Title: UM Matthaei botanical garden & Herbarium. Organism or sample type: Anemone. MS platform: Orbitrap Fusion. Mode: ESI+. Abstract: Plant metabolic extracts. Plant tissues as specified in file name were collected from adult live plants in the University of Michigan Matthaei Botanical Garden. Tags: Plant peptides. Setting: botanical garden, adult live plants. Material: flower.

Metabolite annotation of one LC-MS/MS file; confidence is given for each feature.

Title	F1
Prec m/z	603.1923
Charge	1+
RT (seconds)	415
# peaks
163.0391 100 (C9H7O3+), 295.0815 26 (C14H15O7+), 441.1393 18 (C20H25O11+), 311.0762 10 (C14H15O8+)
85.0290 9 (C4H5O2+), 71.0498 5 (C4H7O+), 97.0288 3, 129.0550 3
277.0710 3
//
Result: The ion is C26H35O16+. Estimated probability 0.91.

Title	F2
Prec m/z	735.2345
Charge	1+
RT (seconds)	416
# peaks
163.0391 100 (C9H7O3+), 295.0815 73 (C14H15O7+), 441.1394 13 (C20H25O11+), 311.0764 9 (C14H15O8+)
277.0705 8 (C14H13O6+), 85.0290 6 (C4H5O2+), 457.1331 5 (C20H25O12+), 97.0291 4 (C5H5O2+)
309.0980 4, 115.0392 3, 181.0493 3, 129.0548 3
73.0291 2, 71.0498 2, 325.0915 2, 69.0344 2
//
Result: Tentative composition C31H43O20+. Estimated probability 0.66.

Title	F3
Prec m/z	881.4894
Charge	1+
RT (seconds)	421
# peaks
437.3417 100 (C30H45O2+), 455.3522 46 (C30H47O3+), 409.3464 35 (C29H45O+), 203.1793 19 (C15H23+)
129.0548 19 (C6H9O3+), 279.1074 16 (C11H19O8+), 391.3354 15 (C29H43+), 189.1637 14 (C14H21+)
201.1641 11 (C15H21+), 207.1744 11 (C14H23O+), 397.3083 10, 149.1326 10 (C11H17+)
243.0865 10 (C11H15O6+), 225.0755 9 (C11H13O5+), 175.0600 9 (C7H11O5+), 215.1793 8 (C16H23+)
131.0341 8 (C5H7O4+), 213.0760 7 (C10H13O5+)
//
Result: The ion is C46H73O16+. Likely class: Prenol lipids. Estimated probability 0.97.

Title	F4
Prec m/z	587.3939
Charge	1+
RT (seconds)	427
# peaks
437.3414 100 (C30H45O2+), 203.1795 99 (C15H23+), 189.1640 61 (C14H21+), 201.1638 54 (C15H21+)
109.1015 34 (C8H13+), 149.1327 33 (C11H17+), 215.1796 27 (C16H23+), 177.1639 25 (C13H21+)
207.1744 25 (C14H23O+), 409.3461 24 (C29H45O+), 95.0861 24 (C7H11+), 329.2469 23 (C22H33O2+)
391.3350 23 (C29H43+), 191.1795 21 (C14H23+), 247.1692 21 (C16H23O2+), 455.3519 18 (C30H47O3+)
161.1328 18 (C12H17+), 343.2632 17 (C23H35O2+)
//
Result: The ion is C35H55O7+. Estimated probability 0.92.

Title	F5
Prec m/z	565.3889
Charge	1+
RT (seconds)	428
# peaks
203.1795 100 (C15H23+), 189.1639 93 (C14H21+), 201.1639 60 (C15H21+), 149.1325 44 (C11H17+)
437.3416 44 (C30H45O2+), 519.3839 38 (C35H51O3+), 391.3362 35 (C29H43+), 83.0498 34 (C5H7O+)
111.0444 34 (C6H7O2+), 565.3902 34 (precursor), 175.1481 31 (C13H19+), 187.1481 30 (C14H19+)
161.1324 27 (C12H17+), 109.1016 25 (C8H13+), 177.1637 25 (C13H21+), 95.0861 23 (C7H11+)
163.1480 21 (C12H19+), 215.1794 20 (C16H23+)
//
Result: Tentative composition C36H53O5+. Estimated probability 0.70.

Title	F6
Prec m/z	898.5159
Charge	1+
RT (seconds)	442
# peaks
279.1075 100 (C11H19O8+), 85.0290 96 (C4H5O2+), 129.0548 82 (C6H9O3+), 149.0446 81 (C5H9O5+)
115.0393 73 (C5H7O3+), 453.3365 71 (C30H45O3+), 225.0758 59 (C11H13O5+), 147.0653 58 (C6H11O4+)
133.0496 57 (C5H9O4+), 243.0863 54 (C11H15O6+), 97.0289 52 (C5H5O2+), 425.3412 33 (C29H45O2+)
261.0969 32 (C11H17O7+), 103.0393 32 (C4H7O3+), 407.3311 31 (C29H43O+), 111.0443 29 (C6H7O2+)
69.0343 27 (C4H5O+), 435.3254 26 (C30H43O2+)
//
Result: C46H76NO16+; most likely C46H72O16 as [M+NH4]+. No structure assigned. Likely class: Prenol lipids. Estimated probability 0.99.

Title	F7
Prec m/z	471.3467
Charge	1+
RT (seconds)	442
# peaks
425.3414 100 (C29H45O2+), 471.3473 19 (precursor), 249.1848 15 (C16H25O2+), 203.1795 14 (C15H23+)
177.1638 13 (C13H21+), 189.1639 12 (C14H21+), 407.3315 9 (C29H43O+), 231.1744 8 (C16H23O+)
453.3360 8 (C30H45O3+), 435.3257 8, 205.1586 6 (C14H21O+), 171.0140 5
187.1483 4 (C14H19+), 213.1638 4, 239.1131 3, 175.1483 3 (C13H19+)
191.1795 3 (C14H23+), 201.1635 3 (C15H21+)
//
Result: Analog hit: Ursolic acid | CC1CCC2(C(=O)O)CCC3(C)C(=CCC4C5(C)CCC(O)C(C)(C)C5CCC43C)C2C1C | [M+H]+ | delta +13.9793 | +O -H2. So [M+H]+ of C30H46O4. The link is tentative.

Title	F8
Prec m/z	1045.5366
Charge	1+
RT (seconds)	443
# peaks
163.0391 100 (C9H7O3+), 295.0814 76 (C14H15O7+), 437.3424 10 (C30H45O2+), 97.0290 6 (C5H5O2+)
441.1381 5 (C20H25O11+), 277.0708 4 (C14H13O6+), 405.1186 4 (C20H21O9+), 455.3496 4
309.0966 3, 311.0752 3, 85.0290 3, 129.0547 3
203.1807 3, 409.3479 3, 115.0390 2
//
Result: The ion is C55H81O19+. Likely class: Prenol lipids. Estimated probability 0.98.

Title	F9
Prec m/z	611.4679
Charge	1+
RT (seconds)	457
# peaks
611.4679 100 (precursor), 335.2579 21 (C21H35O3+), 259.2059 16 (C18H27O+), 593.4594 10 (C39H61O4+)
333.2426 10 (C21H33O3+), 95.0861 7 (C7H11+), 161.1321 6 (C12H17+), 121.1018 6 (C9H13+)
241.1960 6 (C18H25+), 519.4154 6, 257.1891 6 (C18H25O+), 109.1017 6 (C8H13+)
261.2210 5 (C18H29O+), 159.1170 5 (C12H15+), 147.1171 5 (C11H15+), 173.1331 5 (C13H17+)
133.1013 4 (C10H13+), 119.0858 4 (C9H11+)
//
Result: The ion is C39H63O5+. Estimated probability 0.99.

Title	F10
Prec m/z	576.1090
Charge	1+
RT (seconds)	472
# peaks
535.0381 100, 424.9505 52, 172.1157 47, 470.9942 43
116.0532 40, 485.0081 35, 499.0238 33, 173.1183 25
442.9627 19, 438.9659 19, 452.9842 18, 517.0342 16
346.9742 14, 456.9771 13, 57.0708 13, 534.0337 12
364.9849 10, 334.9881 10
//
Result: Not annotated.

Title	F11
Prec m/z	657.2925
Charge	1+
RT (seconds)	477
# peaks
625.2665 100 (C35H37N4O7+), 613.3023 86 (C35H41N4O6+), 597.2714 69 (C34H37N4O6+), 537.2499 60
581.2769 39 (C34H37N4O5+), 553.2862 21, 538.2598 17 (C34H36NO5+), 510.2688 16
511.2736 14, 521.2584 14 (C34H35NO4+•), 598.2786 13, 494.2719 12 (C33H36NO3+)
583.2592 11 (C35H37NO7+•), 570.2826 10, 508.2492 8 (C33H34NO4+), 496.2469 7
522.2618 7, 526.2926 7
//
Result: C36H41N4O8+; most likely C36H40N4O8 as [M+H]+. No structure assigned. Likely class: Tetrapyrroles and derivatives. Estimated probability 0.93.

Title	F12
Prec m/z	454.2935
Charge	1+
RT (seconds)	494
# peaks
313.2737 100 (C19H37O3+), 413.2663 19 (C19H42O7P+), 62.0608 17 (C2H8NO+), 282.2794 7 (C18H36NO+)
155.0105 6 (C3H8O5P+), 393.2398 4 (C19H38O6P+), 301.1418 3, 216.0636 3
372.1652 2
//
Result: [M+H]+ of LPE 16:0, C21H44NO7P (rule-based lipid annotation).
